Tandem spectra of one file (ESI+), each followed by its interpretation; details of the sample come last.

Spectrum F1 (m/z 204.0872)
M (5-25%): [138.037,144.065 [C6H10NO3+],168.066 [C8H10NO3+]]
S (25-100%): [126.055 [C6H8NO2+],138.055 [C7H8NO2+],186.076 [C8H12NO4+]]
[M+H-H2O]+, C8H15NO6, OC1C(O)C(CO)OC(O)C1N=C(C)O, N-acetylglucosamine [level 2] Alternative with the same formula: N-Acetyl-D-Mannosamine (CC(=O)NC(C=O)C(O)C(O)C(O)CO). Belongs to Organooxygen compounds. Elutes at 3.8 min.

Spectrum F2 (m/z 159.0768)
W (0-5%): [114.055 [C5H8NO2+],116.071]
M (5-25%): [117.066 [C4H9N2O2+],141.066 [C6H9N2O2+]]
S (25-100%): [113.071 [C5H9N2O+],115.086 [C5H11N2O+]]
Likely formula C6H10N2O3 ([M+H]+, ion C6H11N2O3+). Class: Carboxylic acids and derivatives. (p = 0.70). Elutes at 4.1 min.

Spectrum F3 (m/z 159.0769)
W (0-5%): [114.055]
M (5-25%): [115.087 [C5H11N2O+],117.066 [C4H9N2O2+],141.067 [C6H9N2O2+]]
S (25-100%): [113.071 [C5H9N2O+]]
Likely formula C6H10N2O3 ([M+H]+, ion C6H11N2O3+). Class: Carboxylic acids and derivatives. (p = 0.90). Elutes at 4.3 min.
Ranked candidates for C6H10N2O3 [M+H]+: 5-hydroxyectoine, CC1=NC(C(=O)O)C(O)CN1 (0.14); 5-hydroxy-2-methylidene-1,3-diazinane-4-carboxylic acid, C=C1NCC(O)C(C(=O)O)N1 (0.09); other (0.77)

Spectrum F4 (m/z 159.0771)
W (0-5%): [116.071,142.050]
M (5-25%): [114.055 [C5H8NO2+],117.066 [C4H9N2O2+],141.066 [C6H9N2O2+]]
S (25-100%): [113.071 [C5H9N2O+],115.087 [C5H11N2O+]]
Ion formula C6H11N2O3+; adduct and structure open. Class: Carboxylic acids and derivatives. (p = 1.00). Elutes at 4.4 min.

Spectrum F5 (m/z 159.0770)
W (0-5%): [131.086,142.050]
M (5-25%): [114.055 [C5H8NO2+],117.066 [C4H9N2O2+],141.066 [C6H9N2O2+]]
S (25-100%): [113.071 [C5H9N2O+],115.087 [C5H11N2O+]]
Ion formula C6H11N2O3+; adduct and structure open. Class: Carboxylic acids and derivatives. (p = 1.00). Elutes at 4.4 min.

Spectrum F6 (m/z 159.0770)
M (5-25%): [114.055 [C5H8NO2+],117.066 [C4H9N2O2+],141.066 [C6H9N2O2+]]
S (25-100%): [113.071 [C5H9N2O+],115.087 [C5H11N2O+]]
Likely formula C6H10N2O3 ([M+H]+, ion C6H11N2O3+). (p = 0.89). Elutes at 4.4 min.

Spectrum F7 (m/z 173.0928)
W (0-5%): [110.058,111.045 [C6H7O2+],125.072,128.072 [C6H10NO2+],132.067,137.089,141.067,161.870,167.161]
M (5-25%): [117.066 [C4H9N2O2+],155.072,155.083,156.066 [C7H10NO3+]]
S (25-100%): [113.071 [C5H9N2O+],114.055 [C5H8NO2+],127.087 [C6H11N2O+]]
Likely formula C7H12N2O3 ([M+H]+, ion C7H13N2O3+). Class: Carboxylic acids and derivatives. (p = 0.82). Elutes at 4.4 min.
Ranked candidates for C7H12N2O3 [M+H]+: 4-amino-4-oxo-2-(prop-2-enylamino)butanoic acid, C=CCNC(CC(N)=O)C(=O)O (0.07); Glycyl-L-proline, NCC(=O)N1CCCC1C(=O)O (0.04); other (0.89)

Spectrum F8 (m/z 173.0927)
W (0-5%): [111.044 [C6H7O2+],120.937,127.983,128.071 [C6H10NO2+],132.066,141.067 [C6H9N2O2+]]
M (5-25%): [117.066 [C4H9N2O2+],155.071,155.082 [C7H11N2O2+],156.066 [C7H10NO3+]]
S (25-100%): [113.071 [C5H9N2O+],114.055 [C5H8NO2+],127.087 [C6H11N2O+]]
Likely formula C7H12N2O3 ([M+H]+, ion C7H13N2O3+). Class: Carboxylic acids and derivatives. (p = 0.82). Elutes at 4.4 min.
Ranked candidates for C7H12N2O3 [M+H]+: 4-amino-4-oxo-2-(prop-2-enylamino)butanoic acid, C=CCNC(CC(N)=O)C(=O)O (0.07); Glycyl-L-proline, NCC(=O)N1CCCC1C(=O)O (0.04); other (0.89)

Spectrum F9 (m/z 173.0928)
W (0-5%): [111.044,111.943,128.071 [C6H10NO2+],132.066,137.072,141.065,145.101,152.072]
M (5-25%): [117.066 [C4H9N2O2+],155.070,155.082 [C7H11N2O2+],156.066 [C7H10NO3+]]
S (25-100%): [113.071 [C5H9N2O+],114.055 [C5H8NO2+],127.087 [C6H11N2O+]]
Likely formula C7H12N2O3 ([M+H]+, ion C7H13N2O3+). (p = 0.82). Elutes at 4.5 min.
Ranked candidates for C7H12N2O3 [M+H]+: 4-amino-4-oxo-2-(prop-2-enylamino)butanoic acid, C=CCNC(CC(N)=O)C(=O)O (0.07); Glycyl-L-proline, NCC(=O)N1CCCC1C(=O)O (0.04); other (0.89)

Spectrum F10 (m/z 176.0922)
W (0-5%): [127.021,131.034,140.071]
M (5-25%): [112.076 [C6H10NO+]]
S (25-100%): [130.087 [C6H12NO2+],158.082 [C7H12NO3+]]
Likely formula C7H13NO4 ([M+H]+, ion C7H14NO4+). Class: Carboxylic acids and derivatives. (p = 0.94). Elutes at 4.5 min.
Ranked candidates for C7H13NO4 [M+H]+: 2-(dimethylamino)pentanedioic acid, CN(C)C(CCC(=O)O)C(=O)O (0.18); 2-(ethylamino)pentanedioic acid, CCNC(CCC(=O)O)C(=O)O (0.03); other (0.79)

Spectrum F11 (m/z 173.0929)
W (0-5%): [111.044 [C6H7O2+],129.068,130.087,132.066,155.082,160.181]
M (5-25%): [117.066 [C4H9N2O2+],128.071 [C6H10NO2+],141.066 [C6H9N2O2+],155.071]
S (25-100%): [113.071 [C5H9N2O+],114.055 [C5H8NO2+],127.087 [C6H11N2O+],156.066 [C7H10NO3+]]
Likely formula C7H12N2O3 ([M+H]+, ion C7H13N2O3+). Class: Carboxylic acids and derivatives. (p = 0.82). Elutes at 4.6 min.
Ranked candidates for C7H12N2O3 [M+H]+: 4-amino-4-oxo-2-(prop-2-enylamino)butanoic acid, C=CCNC(CC(N)=O)C(=O)O (0.07); Glycyl-L-proline, NCC(=O)N1CCCC1C(=O)O (0.04); other (0.89)

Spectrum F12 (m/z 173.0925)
W (0-5%): [111.044 [C6H7O2+],130.087,131.086,132.067,169.824]
M (5-25%): [117.066 [C4H9N2O2+],128.071 [C6H10NO2+],141.067 [C6H9N2O2+],155.071,155.082 [C7H11N2O2+]]
S (25-100%): [113.071 [C5H9N2O+],114.055 [C5H8NO2+],127.087 [C6H11N2O+],156.066 [C7H10NO3+]]
Likely formula C7H12N2O3 ([M+H]+, ion C7H13N2O3+). Class: Carboxylic acids and derivatives. (p = 0.82). Elutes at 4.6 min.
Ranked candidates for C7H12N2O3 [M+H]+: 4-amino-4-oxo-2-(prop-2-enylamino)butanoic acid, C=CCNC(CC(N)=O)C(=O)O (0.07); Glycyl-L-proline, NCC(=O)N1CCCC1C(=O)O (0.04); other (0.89)

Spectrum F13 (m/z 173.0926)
M (5-25%): [111.045 [C6H7O2+],130.087 [C6H12NO2+],141.067,155.083]
S (25-100%): [113.071 [C5H9N2O+],114.055 [C5H8NO2+],127.087 [C6H11N2O+],128.071 [C6H10NO2+],155.071,156.066 [C7H10NO3+]]
Likely formula C7H12N2O3 ([M+H]+, ion C7H13N2O3+). Class: Carboxylic acids and derivatives. (p = 0.82). Elutes at 4.7 min.
Ranked candidates for C7H12N2O3 [M+H]+: 4-amino-4-oxo-2-(prop-2-enylamino)butanoic acid, C=CCNC(CC(N)=O)C(=O)O (0.07); Glycyl-L-proline, NCC(=O)N1CCCC1C(=O)O (0.04); other (0.89)

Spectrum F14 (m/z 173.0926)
W (0-5%): [113.093]
M (5-25%): [111.044 [C6H7O2+],131.086,141.066 [C6H9N2O2+],145.102]
S (25-100%): [113.071 [C5H9N2O+],114.055 [C5H8NO2+],127.087 [C6H11N2O+],128.071 [C6H10NO2+],155.071,156.066 [C7H10NO3+]]
Likely formula C7H12N2O3 ([M+H]+, ion C7H13N2O3+). Class: Carboxylic acids and derivatives. (p = 0.82). Elutes at 4.7 min.
Ranked candidates for C7H12N2O3 [M+H]+: 4-amino-4-oxo-2-(prop-2-enylamino)butanoic acid, C=CCNC(CC(N)=O)C(=O)O (0.07); Glycyl-L-proline, NCC(=O)N1CCCC1C(=O)O (0.04); other (0.89)

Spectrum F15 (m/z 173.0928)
W (0-5%): [111.045,126.111,132.066,141.066,145.885,148.005,155.082]
M (5-25%): [127.087 [C6H11N2O+],155.072,156.066 [C7H10NO3+]]
S (25-100%): [113.071 [C5H9N2O+],114.055 [C5H8NO2+]]
Likely formula C7H12N2O3 ([M+H]+, ion C7H13N2O3+). (p = 0.82). Elutes at 5.7 min.

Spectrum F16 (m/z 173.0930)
W (0-5%): [111.045,125.033,128.072,132.067,136.041,140.084,141.066,155.083,158.156]
M (5-25%): [127.087 [C6H11N2O+],155.071]
S (25-100%): [113.071 [C5H9N2O+],114.055 [C5H8NO2+],156.066 [C7H10NO3+]]
Likely formula C7H12N2O3 ([M+H]+, ion C7H13N2O3+). (p = 0.82). Elutes at 5.7 min.

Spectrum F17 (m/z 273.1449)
W (0-5%): [179.082,211.145,223.108,256.128]
M (5-25%): [211.108 [C10H15N2O3+],255.134 [C12H19N2O4+]]
S (25-100%): [197.092 [C9H13N2O3+],229.118 [C10H17N2O4+],241.119 [C11H17N2O4+]]
Best ion formula, uncertain: C12H21N2O5+. (p = 0.58). Elutes at 5.9 min.

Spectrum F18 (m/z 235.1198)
W (0-5%): [122.071,137.071,174.103,191.129,235.119 [precursor]]
M (5-25%): [138.066 [C6H8N3O+],179.107,190.098 [C10H12N3O+],218.092]
S (25-100%): [110.071 [C5H8N3+],162.103 [C9H12N3+],166.061 [C7H8N3O2+],207.124 [C10H15N4O+],217.109 [C11H13N4O+]]
C11H14N4O2, [M+H]+: Cyclo(his-pro) or an isomer (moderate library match). O=C1NC(Cc2cnc[nH]2)C(=O)N2CCCC12. Belongs to Organic acids and derivatives > Carboxylic acids and derivatives. Elutes at 6.3 min.

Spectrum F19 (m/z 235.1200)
W (0-5%): [122.071,174.104,191.130,235.120 [precursor]]
M (5-25%): [138.067 [C6H8N3O+],179.107,190.098 [C10H12N3O+],218.093]
S (25-100%): [110.072 [C5H8N3+],162.103,166.062 [C7H8N3O2+],207.125 [C10H15N4O+],217.109 [C11H13N4O+]]
[M+H]+ of C11H14N4O2. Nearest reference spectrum Cyclo(his-pro), O=C1NC(Cc2cnc[nH]2)C(=O)N2CCCC12; the fit is partial, so an isomer is as likely. Belongs to Organic acids and derivatives > Carboxylic acids and derivatives. Elutes at 6.3 min.

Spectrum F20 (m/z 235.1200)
W (0-5%): [122.071,174.103,191.130,235.120 [precursor]]
M (5-25%): [138.066 [C6H8N3O+],179.107,190.098 [C10H12N3O+],218.093]
S (25-100%): [110.071 [C5H8N3+],162.103 [C9H12N3+],166.062 [C7H8N3O2+],207.125 [C10H15N4O+],217.109 [C11H13N4O+]]
Formula C11H14N4O2, ion [M+H]+. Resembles Cyclo(his-pro) (c1nc[nH]c1CC1NC(=O)C2CCCN2C1=O) but not peak for peak; possibly an isomer. Elutes at 6.3 min.

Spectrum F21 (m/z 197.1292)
W (0-5%): [121.076,127.086,166.111,189.993]
M (5-25%): [161.107 [C10H13N2+],179.081]
S (25-100%): [135.092 [C8H11N2+],136.099,137.107 [C8H13N2+],149.107 [C9H13N2+],179.118 [C10H15N2O+],197.128 [precursor]]
Ion formula C10H17N2O2+; adduct and structure open. (p = 1.00). Elutes at 6.4 min.

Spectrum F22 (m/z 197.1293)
W (0-5%): [110.092,119.963,155.087,156.998,184.191,193.961,193.976]
M (5-25%): [161.108 [C10H13N2+],169.100,179.083]
S (25-100%): [135.092 [C8H11N2+],136.100,137.108 [C8H13N2+],149.108 [C9H13N2+],179.118 [C10H15N2O+],197.129 [precursor]]
Ion formula C10H17N2O2+; adduct and structure open. (p = 1.00). Elutes at 6.4 min.

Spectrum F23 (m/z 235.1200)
W (0-5%): [122.072,123.044,149.071,174.103,191.130,235.120 [precursor]]
M (5-25%): [138.066 [C6H8N3O+],190.098 [C10H12N3O+],217.109 [C11H13N4O+],218.093]
S (25-100%): [110.071 [C5H8N3+],162.103 [C9H12N3+],166.062 [C7H8N3O2+],179.107,207.125 [C10H15N4O+]]
Level 3: C11H14N4O2 | [M+H]+ | Cyclo(his-pro) or isomer | O=C1NC(Cc2cnc[nH]2)C(=O)N2CCCC12. Elutes at 6.5 min.

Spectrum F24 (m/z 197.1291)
W (0-5%): [121.076,137.108,179.080]
M (5-25%): [135.092 [C8H11N2+],149.108 [C9H13N2+],161.108 [C10H13N2+],165.102 [C9H13N2O+]]
S (25-100%): [179.118 [C10H15N2O+]]
Likely formula C10H16N2O2 ([M+H]+, ion C10H17N2O2+). (p = 0.83). Elutes at 6.6 min.
Ranked candidates for C10H16N2O2 [M+H]+: 2-[6-ethyl-5-(2-hydroxyethyl)pyrazin-2-yl]ethanol, CCc1nc(CCO)cnc1CCO (0.18); other (0.82)

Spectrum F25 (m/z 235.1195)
W (0-5%): [122.071,165.139,174.103,189.113,191.129,217.195,235.118 [precursor]]
M (5-25%): [138.066 [C6H8N3O+],190.097 [C10H12N3O+],218.092]
S (25-100%): [110.071 [C5H8N3+],162.103 [C9H12N3+],166.061 [C7H8N3O2+],179.107,207.124 [C10H15N4O+],217.109 [C11H13N4O+]]
C11H14N4O2, [M+H]+: Cyclo(his-pro) or an isomer (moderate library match). O=C1NC(Cc2cnc[nH]2)C(=O)N2CCCC12. Elutes at 6.7 min.

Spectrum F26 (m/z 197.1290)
W (0-5%): [127.087,180.077]
M (5-25%): [121.076 [C7H9N2+],135.092 [C8H11N2+]]
S (25-100%): [149.108 [C9H13N2+],165.103 [C9H13N2O+],179.118 [C10H15N2O+]]
Formula C10H16N2O2 ([M+H]+), rings plus double bonds: 4. No structure assigned. Elutes at 7.0 min.

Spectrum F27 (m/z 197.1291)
W (0-5%): [180.077]
M (5-25%): [121.076 [C7H9N2+],135.092 [C8H11N2+],149.108 [C9H13N2+]]
S (25-100%): [165.102 [C9H13N2O+],179.118 [C10H15N2O+]]
Formula C10H16N2O2 ([M+H]+), rings plus double bonds: 4. No structure assigned. Elutes at 7.0 min.

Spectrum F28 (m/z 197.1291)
W (0-5%): [149.108 [C9H13N2+]]
M (5-25%): [121.076 [C7H9N2+],135.092 [C8H11N2+]]
S (25-100%): [165.103 [C9H13N2O+],179.119 [C10H15N2O+]]
Precursor ion composition C10H17N2O2+; no structure assigned. Elutes at 7.0 min.

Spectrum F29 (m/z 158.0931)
W (0-5%): [113.071 [C5H9N2O+]]
M (5-25%): [115.087 [C5H11N2O+],116.071 [C5H10NO2+],141.066 [C6H9N2O2+]]
S (25-100%): [112.087 [C5H10N3+]]
Likely formula C6H11N3O2 ([M+H]+, ion C6H12N3O2+). Class: Carboxylic acids and derivatives. (p = 0.93). Elutes at 7.1 min.
Ranked candidates for C6H11N3O2 [M+H]+: 2-amino-5-(cyanoamino)pentanoic acid, N#CNCCCC(N)C(=O)O (0.39); NC1=NCCCC(C(=O)O)N1 (0.10); other (0.51)

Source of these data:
Organism: Actinomycetes
Study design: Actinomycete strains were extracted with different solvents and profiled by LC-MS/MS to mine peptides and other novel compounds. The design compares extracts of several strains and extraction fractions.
Run details: extract: dichloromethane/methanol
Dataset: T ISH SEVEN STRAIN MODELLING
Repository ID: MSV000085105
